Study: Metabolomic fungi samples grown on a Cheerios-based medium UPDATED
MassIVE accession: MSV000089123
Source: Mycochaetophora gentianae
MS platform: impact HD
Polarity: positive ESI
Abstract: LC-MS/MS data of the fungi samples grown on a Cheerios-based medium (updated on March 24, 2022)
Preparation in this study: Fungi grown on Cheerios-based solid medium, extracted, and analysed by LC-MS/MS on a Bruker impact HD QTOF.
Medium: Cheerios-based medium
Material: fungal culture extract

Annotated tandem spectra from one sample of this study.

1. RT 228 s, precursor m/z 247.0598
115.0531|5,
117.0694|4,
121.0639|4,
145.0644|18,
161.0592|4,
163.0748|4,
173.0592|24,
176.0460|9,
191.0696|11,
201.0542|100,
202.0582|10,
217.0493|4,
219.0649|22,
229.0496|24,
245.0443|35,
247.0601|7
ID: The ion is C13H11O5+.
Annotated peaks: 115.0531: C9H7+ (C4H4O5 lost) | 145.0644: C10H9O+ (C3H2O4 lost) | 161.0592: C10H9O2+ (C3H2O3 lost) | 173.0592: C11H9O2+ (C2H2O3 lost) | 191.0696: C11H11O3+ (C2O2 lost) | 201.0542: C12H9O3+ (CH2O2 lost) | 219.0649: C12H11O4+ (CO lost) | 229.0496: C13H9O4+ (H2O lost) | 247.0601: precursor

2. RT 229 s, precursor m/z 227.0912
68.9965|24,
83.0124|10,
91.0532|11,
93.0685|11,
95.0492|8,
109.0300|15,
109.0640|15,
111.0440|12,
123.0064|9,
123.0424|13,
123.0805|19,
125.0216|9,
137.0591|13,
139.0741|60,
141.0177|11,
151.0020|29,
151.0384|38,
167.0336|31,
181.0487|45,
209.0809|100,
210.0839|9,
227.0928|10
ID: Ion C11H15O5+, likely [M+H]+ of C11H14O5; structure open.
Annotated peaks: 68.9965: C3HO2+ (C8H14O3 lost) | 83.0124: C4H3O2+ (C7H12O3 lost) | 91.0532: C7H7+ (C4H8O5 lost) | 95.0492: C6H7O+ (C5H8O4 lost) | 109.0640: C7H9O+ (C4H6O4 lost) | 111.0440: C6H7O2+ (C5H8O3 lost) | 137.0591: C8H9O2+ (C3H6O3 lost) | 139.0741: C8H11O2+ (C3H4O3 lost) | 141.0177: C6H5O4+ (C5H10O lost) | 151.0384: C8H7O3+ (C3H8O2 lost) | 167.0336: C8H7O4+ (C3H8O lost) | 181.0487: C9H9O4+ (C2H6O lost) | 209.0809: C11H13O4+ (H2O lost) | 227.0928: precursor

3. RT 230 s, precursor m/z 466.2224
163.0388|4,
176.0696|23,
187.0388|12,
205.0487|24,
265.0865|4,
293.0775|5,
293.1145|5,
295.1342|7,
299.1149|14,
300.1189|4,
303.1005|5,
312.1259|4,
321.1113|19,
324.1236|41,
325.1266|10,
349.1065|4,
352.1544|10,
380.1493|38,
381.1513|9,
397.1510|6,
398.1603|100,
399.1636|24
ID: Ion C27H32NO6+, likely [M+H]+ of C27H31NO6; structure open.
Annotated peaks: 163.0388: C9H7O3+ | 176.0696: C10H10NO2+ | 187.0388: C11H7O3+ | 205.0487: C11H9O4+ | 299.1149: C17H17NO4+• | 303.1005: C20H15O3+ (C7H17NO3 lost) | 321.1113: C20H17O4+ (C7H15NO2 lost) | 352.1544: C21H22NO4+ (C6H10O2 lost) | 380.1493: C22H22NO5+ (C5H10O lost) | 398.1603: C22H24NO6+ (C5H8 lost)

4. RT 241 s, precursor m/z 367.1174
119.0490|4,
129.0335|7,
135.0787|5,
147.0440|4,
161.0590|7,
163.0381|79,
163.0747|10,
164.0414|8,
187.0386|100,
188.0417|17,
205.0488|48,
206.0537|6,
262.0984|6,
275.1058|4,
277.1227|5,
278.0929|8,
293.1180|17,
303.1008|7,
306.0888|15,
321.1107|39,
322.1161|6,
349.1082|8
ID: Ion C21H19O6+, likely [M+H]+ of C21H18O6; structure open.
Annotated peaks: 119.0490: C8H7O+ | 129.0335: C9H5O+ | 147.0440: C9H7O2+ | 161.0590: C10H9O2+ | 163.0381: C9H7O3+ | 163.0747: C10H11O2+ | 187.0386: C11H7O3+ (C10H12O3 lost) | 205.0488: C11H9O4+ (C10H10O2 lost) | 275.1058: C19H15O2+ (C2H4O4 lost) | 277.1227: C19H17O2+ (C2H2O4 lost) | 303.1008: C20H15O3+ (CH2O2 + H2O lost) | 306.0888: C19H14O4+• | 321.1107: C20H17O4+ (CH2O2 lost)

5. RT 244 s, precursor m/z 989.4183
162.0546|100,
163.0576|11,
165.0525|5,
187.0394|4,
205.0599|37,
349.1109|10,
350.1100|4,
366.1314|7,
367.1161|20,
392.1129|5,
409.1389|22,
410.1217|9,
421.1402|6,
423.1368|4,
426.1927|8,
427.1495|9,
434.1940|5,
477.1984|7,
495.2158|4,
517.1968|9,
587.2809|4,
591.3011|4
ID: No annotation.

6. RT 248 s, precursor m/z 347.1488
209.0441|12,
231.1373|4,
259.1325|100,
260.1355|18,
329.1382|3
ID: Ion formula probably C19H23O6+.
Annotated peaks: 209.0441: C10H9O5+ (C9H14O lost) | 231.1373: C15H19O2+ (C4H4O4 lost) | 259.1325: C16H19O3+ (C3H4O3 lost)

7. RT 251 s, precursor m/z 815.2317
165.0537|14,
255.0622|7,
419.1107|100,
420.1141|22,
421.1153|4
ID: The ion is C44H40NaO14+. Class: Azaphilones.
Annotated peaks: 165.0537: C9H9O3+ | 255.0622: C13H12NaO4+

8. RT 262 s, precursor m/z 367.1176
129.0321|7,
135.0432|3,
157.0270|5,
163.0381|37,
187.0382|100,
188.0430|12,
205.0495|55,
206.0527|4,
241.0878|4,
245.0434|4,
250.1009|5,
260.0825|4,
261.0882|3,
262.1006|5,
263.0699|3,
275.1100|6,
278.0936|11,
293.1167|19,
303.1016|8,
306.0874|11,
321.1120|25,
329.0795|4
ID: Ion C21H19O6+, likely [M+H]+ of C21H18O6; structure open.
Annotated peaks: 129.0321: C9H5O+ | 163.0381: C9H7O3+ | 187.0382: C11H7O3+ (C10H12O3 lost) | 205.0495: C11H9O4+ (C10H10O2 lost) | 245.0434: C13H9O5+ (C8H10O lost) | 278.0936: C18H14O3+• | 293.1167: C19H17O3+ (C2H2O3 lost) | 303.1016: C20H15O3+ (CH2O2 + H2O lost) | 306.0874: C19H14O4+• | 321.1120: C20H17O4+ (CH2O2 lost)

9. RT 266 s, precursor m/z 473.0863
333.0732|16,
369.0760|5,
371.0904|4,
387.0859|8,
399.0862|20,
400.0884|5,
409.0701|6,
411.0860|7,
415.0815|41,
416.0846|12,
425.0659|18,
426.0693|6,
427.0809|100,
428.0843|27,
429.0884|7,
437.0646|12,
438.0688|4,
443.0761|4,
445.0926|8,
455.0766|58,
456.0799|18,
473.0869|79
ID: Ion C26H17O9+, likely [M+H]+ of C26H16O9; structure open.
Annotated peaks: 333.0732: C20H13O5+ (C6H4O4 lost) | 369.0760: C23H13O5+ (C3H4O4 lost) | 371.0904: C23H15O5+ (C3H2O4 lost) | 387.0859: C23H15O6+ (C3H2O3 lost) | 399.0862: C24H15O6+ (C2H2O3 lost) | 409.0701: C25H13O6+ (CH2O2 + H2O lost) | 411.0860: C25H15O6+ (CH2O3 lost) | 415.0815: C24H15O7+ (C2H2O2 lost) | 425.0659: C25H13O7+ (CH4O2 lost) | 427.0809: C25H15O7+ (CH2O2 lost) | 455.0766: C26H15O8+ (H2O lost) | 473.0869: precursor
Possible structures for C26H16O9 [M+H]+ (probability): 30% Neoclauxin, Cc1cc(O)c2c3c1C(=O)C1C4=C(C(=O)c5coc(=O)c6c(O)cc(C)c4c56)C3(COC2=O)C1O | 70% other

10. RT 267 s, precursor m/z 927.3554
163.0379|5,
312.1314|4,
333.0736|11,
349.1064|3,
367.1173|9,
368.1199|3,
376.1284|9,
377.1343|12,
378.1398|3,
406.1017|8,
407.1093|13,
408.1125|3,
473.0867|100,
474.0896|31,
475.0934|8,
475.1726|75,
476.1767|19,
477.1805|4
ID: The ion is C52H56NaO14+.
Annotated peaks: 163.0379: C9H7O3+ | 367.1173: C21H19O6+ | 377.1343: C21H22NaO5+ | 407.1093: C21H20NaO7+

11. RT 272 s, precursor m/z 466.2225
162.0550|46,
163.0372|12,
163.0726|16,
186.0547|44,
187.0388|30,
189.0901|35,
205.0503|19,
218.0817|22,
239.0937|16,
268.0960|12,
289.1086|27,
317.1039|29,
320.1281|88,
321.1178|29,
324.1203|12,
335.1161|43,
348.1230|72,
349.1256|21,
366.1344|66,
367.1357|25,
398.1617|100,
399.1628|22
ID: No annotation.

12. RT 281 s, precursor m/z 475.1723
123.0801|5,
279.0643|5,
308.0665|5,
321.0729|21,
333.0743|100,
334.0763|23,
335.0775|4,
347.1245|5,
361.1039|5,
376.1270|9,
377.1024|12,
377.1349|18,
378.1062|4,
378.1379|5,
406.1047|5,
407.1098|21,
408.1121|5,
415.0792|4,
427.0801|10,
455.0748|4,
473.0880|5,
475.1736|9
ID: Ion C26H28NaO7+, likely [M+Na]+ of C26H28O7; structure open.
Annotated peaks: 279.0643: C17H11O4+ (C9H17NaO3 lost) | 321.0729: C17H14NaO5+ (C9H14O2 lost) | 333.0743: C20H13O5+ (C6H15NaO2 lost) | 347.1245: C20H20NaO4+ (C6H8O3 lost) | 361.1039: C20H18NaO5+ (C6H10O2 lost) | 377.1024: C22H17O6+ (C4H11NaO lost) | 377.1349: C21H22NaO5+ (C5H6O2 lost) | 407.1098: C21H20NaO7+ (C5H8 lost) | 475.1736: precursor

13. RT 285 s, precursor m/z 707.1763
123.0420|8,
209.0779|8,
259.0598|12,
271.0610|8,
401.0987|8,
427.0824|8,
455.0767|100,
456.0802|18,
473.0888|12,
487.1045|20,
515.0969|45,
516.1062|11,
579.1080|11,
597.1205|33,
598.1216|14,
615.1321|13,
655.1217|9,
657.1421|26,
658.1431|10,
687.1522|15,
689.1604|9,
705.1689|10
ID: No confident match or formula.

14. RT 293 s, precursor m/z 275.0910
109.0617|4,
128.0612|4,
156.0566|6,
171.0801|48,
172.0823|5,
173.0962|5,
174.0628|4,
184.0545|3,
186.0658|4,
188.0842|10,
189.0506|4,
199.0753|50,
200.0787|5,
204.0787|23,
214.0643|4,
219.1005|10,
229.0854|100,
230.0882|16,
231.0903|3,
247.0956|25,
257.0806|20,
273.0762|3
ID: The ion is C15H15O5+.
Annotated peaks: 171.0801: C12H11O+ (C3H4O4 lost) | 173.0962: C12H13O+ (C3H2O4 lost) | 199.0753: C13H11O2+ (C2H4O3 lost) | 219.1005: C13H15O3+ (C2O2 lost) | 229.0854: C14H13O3+ (CH2O2 lost) | 247.0956: C14H15O4+ (CO lost) | 257.0806: C15H13O4+ (H2O lost)

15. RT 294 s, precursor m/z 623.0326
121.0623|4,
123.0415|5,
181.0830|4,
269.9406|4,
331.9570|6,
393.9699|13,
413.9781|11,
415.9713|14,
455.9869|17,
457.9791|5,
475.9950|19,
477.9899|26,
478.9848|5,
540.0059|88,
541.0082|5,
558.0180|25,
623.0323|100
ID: Not annotated.

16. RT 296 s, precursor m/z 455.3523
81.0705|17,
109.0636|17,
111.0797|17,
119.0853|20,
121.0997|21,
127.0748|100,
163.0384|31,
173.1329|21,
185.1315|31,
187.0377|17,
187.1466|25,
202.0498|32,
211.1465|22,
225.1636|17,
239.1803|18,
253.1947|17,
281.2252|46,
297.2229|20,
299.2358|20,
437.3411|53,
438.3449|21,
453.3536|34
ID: The ion is C30H47O3+.
Annotated peaks: 81.0705: C6H9+ | 109.0636: C7H9O+ | 111.0797: C7H11O+ | 119.0853: C9H11+ | 127.0748: C7H11O2+ | 163.0384: C9H7O3+ | 185.1315: C14H17+ | 187.0377: C11H7O3+ | 187.1466: C14H19+ | 211.1465: C16H19+ | 225.1636: C17H21+ | 253.1947: C19H25+ | 281.2252: C21H29+ (C9H18O3 lost) | 299.2358: C21H31O+ (C9H16O2 lost) | 437.3411: C30H45O2+ (H2O lost)
Possible structures for C30H46O3 [M+H]+ (probability): 26% Seocalcitol, C=C1C(=CC=C2CCCC3(C)C2CCC3C(C)C=CC=CC(O)(CC)CC)CC(O)CC1O | 10% Ganoderic Acid Y, CC(=CCCC(C)C1CCC2(C)C3=CCC4C(C)(CCC(O)C4(C)C)C3=CCC12C)C(=O)O | 6% C=C(CC(C)CCC=C(C)C(=O)O)C1C=C2C(=CCC3C2(C)CCC(O)C3(C)C)C1(C)CC | 58% other

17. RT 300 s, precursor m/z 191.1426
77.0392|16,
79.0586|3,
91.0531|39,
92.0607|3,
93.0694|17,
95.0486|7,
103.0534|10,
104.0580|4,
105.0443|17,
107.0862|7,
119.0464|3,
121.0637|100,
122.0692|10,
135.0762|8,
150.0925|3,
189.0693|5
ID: The ion is C13H19O+.
Annotated peaks: 77.0392: C6H5+ (C7H14O lost) | 91.0531: C7H7+ (C6H12O lost) | 93.0694: C7H9+ (C6H10O lost) | 95.0486: C6H7O+ (C7H12 lost) | 103.0534: C8H7+ (C5H12O lost) | 121.0637: C8H9O+ (C5H10 lost)

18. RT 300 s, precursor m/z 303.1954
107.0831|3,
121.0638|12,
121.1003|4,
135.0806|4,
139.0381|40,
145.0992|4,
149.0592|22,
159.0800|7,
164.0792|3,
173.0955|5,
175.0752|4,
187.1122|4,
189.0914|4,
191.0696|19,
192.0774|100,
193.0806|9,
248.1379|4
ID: The ion is C19H27O3+.
Annotated peaks: 121.0638: C8H9O+ (C11H18O2 lost) | 139.0381: C7H7O3+ (C12H20 lost) | 149.0592: C9H9O2+ (C10H18O lost) | 159.0800: C11H11O+ (C8H16O2 lost) | 173.0955: C12H13O+ (C7H14O2 lost) | 175.0752: C11H11O2+ (C8H16O lost) | 191.0696: C11H11O3+ (C8H16 lost) | 192.0774: C11H12O3+•

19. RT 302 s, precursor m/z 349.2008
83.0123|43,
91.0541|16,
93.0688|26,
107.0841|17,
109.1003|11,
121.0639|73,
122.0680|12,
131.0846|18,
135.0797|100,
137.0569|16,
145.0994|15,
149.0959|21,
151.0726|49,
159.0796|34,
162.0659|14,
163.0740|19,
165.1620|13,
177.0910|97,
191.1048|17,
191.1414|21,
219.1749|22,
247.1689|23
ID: Ion C20H29O5+, likely [M+H]+ of C20H28O5; structure open.
Annotated peaks: 83.0123: C4H3O2+ | 91.0541: C7H7+ | 93.0688: C7H9+ | 109.1003: C8H13+ | 121.0639: C8H9O+ | 131.0846: C10H11+ | 135.0797: C9H11O+ | 149.0959: C10H13O+ | 159.0796: C11H11O+ (C9H18O4 lost) | 163.0740: C10H11O2+ (C10H18O3 lost) | 177.0910: C11H13O2+ (C9H16O3 lost) | 247.1689: C16H23O2+ (C4H6O3 lost)

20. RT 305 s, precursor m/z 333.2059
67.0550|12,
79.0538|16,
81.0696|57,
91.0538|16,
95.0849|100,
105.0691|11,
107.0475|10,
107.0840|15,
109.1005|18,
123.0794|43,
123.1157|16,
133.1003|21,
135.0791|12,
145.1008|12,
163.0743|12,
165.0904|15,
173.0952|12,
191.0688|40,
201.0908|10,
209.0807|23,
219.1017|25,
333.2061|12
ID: The ion is C20H29O4+.
Annotated peaks: 79.0538: C6H7+ | 81.0696: C6H9+ | 91.0538: C7H7+ | 95.0849: C7H11+ | 105.0691: C8H9+ | 109.1005: C8H13+ | 123.1157: C9H15+ | 133.1003: C10H13+ | 135.0791: C9H11O+ (C11H18O3 lost) | 145.1008: C11H13+ (C9H16O4 lost) | 163.0743: C10H11O2+ (C10H18O2 lost) | 165.0904: C10H13O2+ (C10H16O2 lost) | 173.0952: C12H13O+ (C8H16O3 lost) | 191.0688: C11H11O3+ (C9H18O lost) | 201.0908: C13H13O2+ (C7H16O2 lost) | 209.0807: C11H13O4+ (C9H16 lost) | 219.1017: C13H15O3+ (C7H14O lost) | 333.2061: precursor

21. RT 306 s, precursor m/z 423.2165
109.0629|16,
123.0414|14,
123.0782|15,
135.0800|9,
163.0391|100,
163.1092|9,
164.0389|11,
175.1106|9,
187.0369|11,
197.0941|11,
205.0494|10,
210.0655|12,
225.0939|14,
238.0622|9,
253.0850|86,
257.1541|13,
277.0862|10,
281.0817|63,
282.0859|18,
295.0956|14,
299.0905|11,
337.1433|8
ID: The ion is C26H31O5+.
Annotated peaks: 135.0800: C9H11O+ | 163.0391: C9H7O3+ | 175.1106: C12H15O+ | 205.0494: C11H9O4+ | 253.0850: C16H13O3+ (C10H18O2 lost) | 277.0862: C18H13O3+ (C8H18O2 lost) | 295.0956: C18H15O4+ (C8H16O lost) | 299.0905: C17H15O5+ (C9H16 lost) | 337.1433: C21H21O4+ (C5H10O lost)
Possible structures for C26H30O5 [M+H]+ (probability): 15% C=C(C)C(CC=C(C)C)Cc1c(O)cc(C)c2c1OC(c1ccc(O)cc1O)CC2=O | 10% C=C(C)C(CC=C(C)C)Cc1c(C)cc(O)c2c1OC(c1ccc(O)cc1O)CC2=O | 75% other

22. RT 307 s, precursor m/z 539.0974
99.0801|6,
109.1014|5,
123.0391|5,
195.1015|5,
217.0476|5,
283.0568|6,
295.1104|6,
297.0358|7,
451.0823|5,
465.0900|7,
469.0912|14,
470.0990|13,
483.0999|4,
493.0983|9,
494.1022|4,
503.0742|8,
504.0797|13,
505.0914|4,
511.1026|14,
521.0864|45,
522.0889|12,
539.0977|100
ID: The ion is C30H19O10+.
Annotated peaks: 295.1104: C22H15O+ | 469.0912: C27H17O8+ (C3H2O2 lost) | 470.0990: C27H18O8+• | 511.1026: C29H19O9+ (CO lost) | 521.0864: C30H17O9+ (H2O lost) | 539.0977: precursor

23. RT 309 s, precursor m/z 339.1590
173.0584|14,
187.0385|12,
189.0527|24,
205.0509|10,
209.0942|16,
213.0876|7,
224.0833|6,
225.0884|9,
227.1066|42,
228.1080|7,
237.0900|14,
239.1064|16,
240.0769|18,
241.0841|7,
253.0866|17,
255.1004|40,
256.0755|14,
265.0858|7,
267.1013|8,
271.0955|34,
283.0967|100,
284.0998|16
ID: Ion C21H23O4+, likely [M+H]+ of C21H22O4; structure open.
Annotated peaks: 173.0584: C11H9O2+ (C10H14O2 lost) | 187.0385: C11H7O3+ (C10H16O lost) | 227.1066: C15H15O2+ (C6H8O2 lost) | 237.0900: C16H13O2+ (C5H10O2 lost) | 239.1064: C16H15O2+ (C5H8O2 lost) | 240.0769: C15H12O3+• | 241.0841: C15H13O3+ (C6H10O lost) | 255.1004: C16H15O3+ (C5H8O lost) | 265.0858: C17H13O3+ (C4H10O lost) | 267.1013: C17H15O3+ (C4H8O lost) | 271.0955: C16H15O4+ (C5H8 lost) | 283.0967: C17H15O4+ (C4H8 lost)

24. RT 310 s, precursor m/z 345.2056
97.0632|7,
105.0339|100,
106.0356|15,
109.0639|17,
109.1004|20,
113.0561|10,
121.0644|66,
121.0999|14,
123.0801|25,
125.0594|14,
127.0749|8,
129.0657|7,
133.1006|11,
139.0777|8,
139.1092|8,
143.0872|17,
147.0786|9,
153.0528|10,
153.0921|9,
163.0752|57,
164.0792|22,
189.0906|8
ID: The ion is C21H29O4+.
Annotated peaks: 105.0339: C7H5O+ | 109.0639: C7H9O+ | 109.1004: C8H13+ | 121.0644: C8H9O+ | 121.0999: C9H13+ | 125.0594: C7H9O2+ | 127.0749: C7H11O2+ | 133.1006: C10H13+ | 163.0752: C10H11O2+ (C11H18O2 lost) | 189.0906: C12H13O2+ (C9H16O2 lost)
Possible structures (probability): 30% Hydrocortisone, CC12CCC(=O)C=C1CCC1C2C(O)CC2(C)C1CCC2(O)C(=O)CO as [M+H-H2O]+ | 12% 21-Deoxycortisone, CC(=O)C1(O)CCC2C3CCC4=CC(=O)CCC4(C)C3C(=O)CC21C as [M+H]+ | 11% 21-hydroxypregn-4-ene-3,11,20-trione, CC12CCC(=O)C=C1CCC1C2C(=O)CC2(C)C(C(=O)CO)CCC12 as [M+H]+ | 47% other

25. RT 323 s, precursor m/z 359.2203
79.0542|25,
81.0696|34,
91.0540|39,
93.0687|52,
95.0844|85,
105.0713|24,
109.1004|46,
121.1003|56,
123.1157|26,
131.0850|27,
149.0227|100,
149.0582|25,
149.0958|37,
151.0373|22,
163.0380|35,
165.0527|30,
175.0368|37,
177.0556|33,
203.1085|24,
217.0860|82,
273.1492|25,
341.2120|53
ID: Ion C22H31O4+, likely [M+H]+ of C22H30O4; structure open.
Annotated peaks: 79.0542: C6H7+ | 81.0696: C6H9+ | 91.0540: C7H7+ | 93.0687: C7H9+ | 95.0844: C7H11+ | 109.1004: C8H13+ | 121.1003: C9H13+ | 123.1157: C9H15+ | 131.0850: C10H11+ | 149.0227: C8H5O3+ | 149.0958: C10H13O+ | 163.0380: C9H7O3+ (C13H24O lost) | 217.0860: C13H13O3+ (C9H18O lost)
